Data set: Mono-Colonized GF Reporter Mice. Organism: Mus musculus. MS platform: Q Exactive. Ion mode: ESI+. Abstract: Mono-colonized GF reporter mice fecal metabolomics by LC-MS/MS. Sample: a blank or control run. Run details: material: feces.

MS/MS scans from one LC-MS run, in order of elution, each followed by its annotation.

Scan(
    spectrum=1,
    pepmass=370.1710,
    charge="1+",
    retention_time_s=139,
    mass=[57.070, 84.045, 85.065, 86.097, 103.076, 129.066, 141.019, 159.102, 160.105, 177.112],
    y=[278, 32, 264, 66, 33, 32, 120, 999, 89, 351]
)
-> Likely formula C14H24O10 ([M+NH4]+, ion C14H28NO10+).
Peaks:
- m/z 57.070 C4H9+
- m/z 85.065 C5H9O+
- m/z 141.019 C6H5O4+
- m/z 159.102 C8H15O3+
- m/z 177.112 C8H17O4+ (C6H11NO6 lost)

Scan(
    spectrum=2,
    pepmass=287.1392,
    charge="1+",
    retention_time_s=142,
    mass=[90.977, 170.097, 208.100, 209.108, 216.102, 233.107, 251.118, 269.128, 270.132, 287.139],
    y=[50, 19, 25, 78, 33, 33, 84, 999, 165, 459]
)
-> Likely formula C16H18N2O3 ([M+H]+, ion C16H19N2O3+).
Peaks:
- m/z 209.108 C14H13N2+ (C2H6O3 lost)
- m/z 251.118 C16H15N2O+ (2 H2O lost)
- m/z 269.128 C16H17N2O2+ (H2O lost)
- m/z 287.139 C16H19N2O3+ (precursor)
Chance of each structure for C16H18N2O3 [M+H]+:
- OCC(O)C(O)CCc1nccc2c1[nH]c1ccccc12 (in silico) (0.11)
- other (0.89)

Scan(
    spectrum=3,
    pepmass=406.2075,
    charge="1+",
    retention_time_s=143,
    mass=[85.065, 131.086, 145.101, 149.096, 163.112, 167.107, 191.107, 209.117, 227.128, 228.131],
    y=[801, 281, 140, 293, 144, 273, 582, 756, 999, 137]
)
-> C18H28O9, [M+NH4]+: 12:4+3O fatty acyl hexoside or an isomer (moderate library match). O=C(O)CC1CCC(=O)C1CC=CCCOC1OC(CO)C(O)C(O)C1O. Class: Fatty Acyls.
Peaks:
- m/z 85.065 C5H9O+
- m/z 131.086 C10H11+
- m/z 145.101 C11H13+
- m/z 149.096 C10H13O+
- m/z 163.112 C11H15O+
- m/z 167.107 C10H15O2+
- m/z 191.107 C12H15O2+
- m/z 209.117 C12H17O3+ (C6H15NO6 lost)
- m/z 227.128 C12H19O4+ (C6H13NO5 lost)

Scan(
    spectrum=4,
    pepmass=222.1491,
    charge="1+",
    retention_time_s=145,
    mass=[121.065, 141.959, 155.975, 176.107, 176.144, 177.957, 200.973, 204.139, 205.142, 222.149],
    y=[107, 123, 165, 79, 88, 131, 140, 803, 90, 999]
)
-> Composition C13H20NO2+; not identified further.
Peaks:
- m/z 121.065 C8H9O+ (C5H11NO lost)
- m/z 176.107 C11H14NO+ (C2H6O lost)
- m/z 176.144 C12H18N+ (CH2O2 lost)
- m/z 204.139 C13H18NO+ (H2O lost)
- m/z 222.149 C13H20NO2+ (precursor)

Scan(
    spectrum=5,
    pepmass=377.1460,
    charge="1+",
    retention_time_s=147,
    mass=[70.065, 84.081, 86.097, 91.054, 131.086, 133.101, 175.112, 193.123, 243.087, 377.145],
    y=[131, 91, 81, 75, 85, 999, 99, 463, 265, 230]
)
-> Best structure, with high confidence: Riboflavin, Cc1cc2nc3c(=O)[nH]c(=O)nc-3n(CC(O)C(O)C(O)CO)c2cc1C (C17H20N4O6, [M+H]+).
Peaks:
- m/z 70.065 C4H8N+
- m/z 84.081 C5H10N+
- m/z 86.097 C5H12N+
- m/z 91.054 C7H7+
- m/z 131.086 C10H11+
- m/z 133.101 C10H13+
- m/z 175.112 C12H15O+
- m/z 193.123 C12H17O2+ (C5H4N4O4 lost)
- m/z 377.145 C17H21N4O6+ (precursor)
Chance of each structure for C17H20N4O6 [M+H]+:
- Riboflavin, Cc1cc2nc3c(=O)[nH]c(=O)nc-3n(CC(O)C(O)C(O)CO)c2cc1C (0.98)
- other (0.02)

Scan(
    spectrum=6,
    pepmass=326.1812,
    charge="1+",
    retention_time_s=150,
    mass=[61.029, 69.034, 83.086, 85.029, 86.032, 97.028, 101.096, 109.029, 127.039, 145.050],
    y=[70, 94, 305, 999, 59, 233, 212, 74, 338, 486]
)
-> Likely formula C13H24O8 ([M+NH4]+, ion C13H28NO8+). Likely class: Fatty Acyls.
Peaks:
- m/z 61.029 C2H5O2+
- m/z 69.034 C4H5O+
- m/z 83.086 C6H11+
- m/z 85.029 C4H5O2+
- m/z 97.028 C5H5O2+
- m/z 101.096 C6H13O+
- m/z 109.029 C6H5O2+
- m/z 127.039 C6H7O3+ (C7H21NO5 lost)
- m/z 145.050 C6H9O4+ (C7H19NO4 lost)

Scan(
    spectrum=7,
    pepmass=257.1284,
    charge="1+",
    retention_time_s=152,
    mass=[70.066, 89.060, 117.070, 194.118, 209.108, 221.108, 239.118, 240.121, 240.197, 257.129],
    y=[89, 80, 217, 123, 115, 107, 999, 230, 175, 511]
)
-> Ion formula probably C15H17N2O2+.
Peaks:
- m/z 70.066 C4H8N+ (C11H9NO2 lost)
- m/z 117.070 C9H9+ (C6H8N2O2 lost)
- m/z 209.108 C14H13N2+ (CH4O2 lost)
- m/z 221.108 C15H13N2+ (2 H2O lost)
- m/z 239.118 C15H15N2O+ (H2O lost)
- m/z 257.129 C15H17N2O2+ (precursor)

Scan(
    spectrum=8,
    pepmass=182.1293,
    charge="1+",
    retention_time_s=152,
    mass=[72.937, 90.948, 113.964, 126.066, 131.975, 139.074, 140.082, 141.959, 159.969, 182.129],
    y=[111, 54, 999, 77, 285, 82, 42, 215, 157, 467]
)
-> No annotation.
